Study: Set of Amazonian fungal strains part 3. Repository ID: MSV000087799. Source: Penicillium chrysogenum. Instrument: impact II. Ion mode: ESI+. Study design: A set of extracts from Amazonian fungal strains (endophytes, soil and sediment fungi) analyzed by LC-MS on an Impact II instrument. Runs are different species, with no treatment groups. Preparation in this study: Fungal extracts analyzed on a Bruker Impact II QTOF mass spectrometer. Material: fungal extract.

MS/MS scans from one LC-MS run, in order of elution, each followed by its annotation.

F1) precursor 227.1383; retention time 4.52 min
67.054 3
68.049 21 C4H6N+
69.034 7 C4H5O+
70.066 4 C4H8N+
84.046 8
85.029 5 C4H5O2+
85.052 3
86.060 6 C4H8NO+
86.096 100 C5H12N+
91.055 3
95.049 2
95.060 4
96.044 21 C5H6NO+
97.063 2
114.055 28 C5H8NO2+
128.082 7
129.084 2
147.092 4 C9H11N2+ loss of C2H8O3
151.076 3
153.140 10
161.110 6
179.120 3
181.088 4
181.134 24 C10H17N2O+ loss of CH2O2
207.114 5
208.097 3
209.105 4
227.139 16 C11H19N2O3+ precursor
Result: Likely formula C11H18N2O3 ([M+H]+, ion C11H19N2O3+). Class: Carboxylic acids and derivatives. (p = 0.88).
Possible structures for C11H18N2O3 [M+H]+ (probability): CC(C)CC1NC(=O)C2C(O)CCN2C1=O, p=0.06; CCC(C)C1NC(=O)C2C(O)CCN2C1=O, p=0.06; CC(C)CC1N=C(O)C2CCC(O)N2C1=O, p=0.05; Staphyloamide A, CCC(C)C1NC(=O)C2(O)CCCN2C1=O, p=0.04; other, p=0.79

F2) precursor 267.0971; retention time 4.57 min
65.038 2
70.029 5 C3H4NO+
80.049 4
85.029 8 C4H5O2+
88.039 13 C3H6NO2+
92.049 15 C6H6N+
102.055 85 C4H8NO2+
103.058 3
108.045 2
110.060 100 C6H8NO+
111.064 8
113.023 10 C5H5O3+
130.050 29 C5H8NO3+
134.060 4 C8H8NO+
144.045 2
158.045 2
179.082 7 C9H11N2O2+ loss of C3H4O3
Result: Likely formula C12H14N2O5 ([M+H]+, ion C12H15N2O5+). (p = 0.97)

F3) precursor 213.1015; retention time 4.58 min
70.066 4 C4H8N+
83.013 20
91.054 3
93.070 2
113.039 4
115.054 66 C9H7+ loss of C4H6N2O
116.056 5
125.060 2
140.050 42 C10H6N+ loss of C3H7NO
141.054 9
154.069 2
166.013 3
166.051 4
167.065 21
168.069 8
169.076 4
185.071 9 C11H9N2O+ loss of C2H4
193.076 6
194.080 3
195.066 3
195.092 100 C13H11N2+ loss of H2O
196.095 17
213.102 9 C13H13N2O+ precursor
Result: Likely formula C13H12N2O ([M+H]+, ion C13H13N2O+). (p = 0.96).
Possible structures for C13H12N2O [M+H]+ (probability): Cordysinin C, CC(O)c1nccc2c1[nH]c1ccccc12, p=0.49; 2-(9H-beta-Carbolin-1-yl)ethanol, OCCc1nccc2c1[nH]c1ccccc12, p=0.07; 2-(1H-perimidin-2-yl)ethanol, OCCC1=Nc2cccc3cccc(c23)N1, p=0.06; 1-(1H-perimidin-2-yl)ethanol, CC(O)C1=Nc2cccc3cccc(c23)N1, p=0.05; other, p=0.33
